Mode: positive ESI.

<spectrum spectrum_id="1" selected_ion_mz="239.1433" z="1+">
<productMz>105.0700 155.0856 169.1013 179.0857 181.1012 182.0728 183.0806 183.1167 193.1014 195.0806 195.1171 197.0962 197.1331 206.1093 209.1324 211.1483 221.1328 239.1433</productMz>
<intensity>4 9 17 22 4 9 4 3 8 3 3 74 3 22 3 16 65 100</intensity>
<assignment>"C8H9+" "C12H11+" "C13H13+" "C14H11+" "C14H13+" "C13H10O+•" "C13H11O+" "C14H15+" "C15H13+" "C14H11O+" "C15H15+" "C14H13O+" "C15H17+" "C16H14+•" "C16H17+" "C16H19+" "C17H17+" "C17H19O+ (precursor)"</assignment>
</spectrum>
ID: The ion is C17H19O+. (p = 1.00). Elutes at 629 s.

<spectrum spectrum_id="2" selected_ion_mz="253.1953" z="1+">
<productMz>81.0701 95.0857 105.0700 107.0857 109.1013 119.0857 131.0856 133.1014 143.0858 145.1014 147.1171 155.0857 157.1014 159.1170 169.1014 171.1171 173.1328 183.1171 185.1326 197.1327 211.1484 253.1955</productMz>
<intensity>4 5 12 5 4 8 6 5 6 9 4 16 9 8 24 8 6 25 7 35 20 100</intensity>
<assignment>"C6H9+" "C7H11+" "C8H9+" "C8H11+" "C8H13+" "C9H11+" "C10H11+" "C10H13+" "C11H11+" "" "C11H15+" "C12H11+" "C12H13+" "C12H15+" "C13H13+" "C13H15+" "C13H17+" "C14H15+" "C14H17+" "C15H17+" "C16H19+" "C19H25+ (precursor)"</assignment>
</spectrum>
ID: The ion is C19H25+. (p = 1.00). Elutes at 629 s.

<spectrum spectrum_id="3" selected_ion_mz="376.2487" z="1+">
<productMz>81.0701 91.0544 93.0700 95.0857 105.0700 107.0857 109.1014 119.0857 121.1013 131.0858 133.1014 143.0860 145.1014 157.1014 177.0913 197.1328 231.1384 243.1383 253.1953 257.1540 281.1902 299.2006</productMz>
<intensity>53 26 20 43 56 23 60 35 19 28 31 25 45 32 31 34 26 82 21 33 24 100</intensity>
<assignment>"C6H9+" "C7H7+" "C7H9+" "C7H11+" "C8H9+" "C8H11+" "C8H13+" "C9H11+" "C9H13+" "C10H11+" "C10H13+" "C11H11+" "" "C12H13+" "C11H13O2+" "C15H17+" "C15H19O2+" "C16H19O2+" "C19H25+" "C17H21O2+" "C20H25O+" "C20H27O2+"</assignment>
</spectrum>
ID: C22H34NO4+; most likely C22H30O4 as [M+NH4]+. No structure assigned. (p = 0.98). Elutes at 634 s.

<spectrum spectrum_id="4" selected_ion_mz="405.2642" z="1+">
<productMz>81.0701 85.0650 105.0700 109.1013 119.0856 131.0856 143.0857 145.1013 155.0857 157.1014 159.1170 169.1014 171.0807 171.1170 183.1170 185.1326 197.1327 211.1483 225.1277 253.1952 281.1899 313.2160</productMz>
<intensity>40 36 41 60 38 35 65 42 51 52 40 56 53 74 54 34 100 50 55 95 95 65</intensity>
<assignment>"C6H9+" "C5H9O+" "C8H9+" "C8H13+" "C9H11+" "C10H11+" "C11H11+" "" "C12H11+" "C12H13+" "C12H15+" "C13H13+" "C12H11O+" "C13H15+" "C14H15+" "C14H17+" "C15H17+" "C16H19+" "" "C19H25+" "" "C21H29O2+"</assignment>
</spectrum>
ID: The ion is C24H37O5+. (p = 0.99). Elutes at 637 s.

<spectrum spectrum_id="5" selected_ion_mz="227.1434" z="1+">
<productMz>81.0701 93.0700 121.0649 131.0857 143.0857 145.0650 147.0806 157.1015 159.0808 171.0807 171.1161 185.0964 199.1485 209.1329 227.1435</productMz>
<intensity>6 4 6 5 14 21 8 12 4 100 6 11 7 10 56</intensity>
<assignment>"C6H9+" "C7H9+" "C8H9O+" "C10H11+" "C11H11+" "C10H9O+" "C10H11O+" "C12H13+" "C11H11O+" "C12H11O+" "C13H15+" "C13H13O+" "C15H19+" "C16H17+" "C16H19O+ (precursor)"</assignment>
</spectrum>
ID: The ion is C16H19O+. (p = 1.00). Elutes at 638 s.

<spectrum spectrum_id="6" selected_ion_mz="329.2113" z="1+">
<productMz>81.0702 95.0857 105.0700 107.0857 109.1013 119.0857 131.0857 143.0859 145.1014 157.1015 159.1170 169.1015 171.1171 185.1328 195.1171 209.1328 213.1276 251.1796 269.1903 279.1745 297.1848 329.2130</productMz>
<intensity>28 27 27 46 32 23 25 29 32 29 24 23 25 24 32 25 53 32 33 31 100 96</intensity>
<assignment>"C6H9+" "C7H11+" "C8H9+" "C8H11+" "C8H13+" "C9H11+" "C10H11+" "C11H11+" "" "C12H13+" "C12H15+" "C13H13+" "C13H15+" "C14H17+" "C15H15+" "C16H17+" "C15H17O+" "C19H23+" "C19H25O+" "C20H23O+" "C20H25O2+" "C21H29O3+ (precursor)"</assignment>
</spectrum>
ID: The ion is C21H29O3+. (p = 1.00). Elutes at 639 s.

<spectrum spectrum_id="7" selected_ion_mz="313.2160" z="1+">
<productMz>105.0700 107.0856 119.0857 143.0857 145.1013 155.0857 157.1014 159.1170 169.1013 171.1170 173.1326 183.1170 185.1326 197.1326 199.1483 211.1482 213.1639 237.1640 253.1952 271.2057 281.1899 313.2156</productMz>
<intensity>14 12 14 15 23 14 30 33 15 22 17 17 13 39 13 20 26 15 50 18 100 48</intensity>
<assignment>"C8H9+" "C8H11+" "C9H11+" "C11H11+" "" "C12H11+" "C12H13+" "C12H15+" "C13H13+" "C13H15+" "C13H17+" "C14H15+" "C14H17+" "C15H17+" "C15H19+" "C16H19+" "C16H21+" "C18H21+" "C19H25+" "C19H27O+" "C20H25O+" "C21H29O2+ (precursor)"</assignment>
</spectrum>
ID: The ion is C21H29O2+. (p = 1.00). Elutes at 642 s.

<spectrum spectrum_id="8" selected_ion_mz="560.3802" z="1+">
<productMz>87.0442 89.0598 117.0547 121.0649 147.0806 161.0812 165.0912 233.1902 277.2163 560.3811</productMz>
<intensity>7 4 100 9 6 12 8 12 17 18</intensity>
<assignment>"C4H7O2+" "C4H9O2+" "C5H9O3+" "C8H9O+" "C10H11O+" "C7H13O4+" "C10H13O2+" "C16H25O+" "C18H29O2+" "C29H54NO9+ (precursor)"</assignment>
</spectrum>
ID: C29H54NO9+; most likely C29H50O9 as [M+NH4]+. No structure assigned. (p = 0.99). Elutes at 643 s.
Chance of each structure for C29H50O9 [M+NH4]+: 22% COC(=O)COCCOCCOCCOCCOCCOCCOc1ccc(C(C)(C)CC(C)(C)C)cc1 (in silico); 4% CCCCCCCCc1ccc(OCCOCCOCCOCCOCCOCCOCC(=O)OC)cc1; 74% not listed

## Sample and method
Source given for the study: environmental samples
MS platform: Q Exactive
Run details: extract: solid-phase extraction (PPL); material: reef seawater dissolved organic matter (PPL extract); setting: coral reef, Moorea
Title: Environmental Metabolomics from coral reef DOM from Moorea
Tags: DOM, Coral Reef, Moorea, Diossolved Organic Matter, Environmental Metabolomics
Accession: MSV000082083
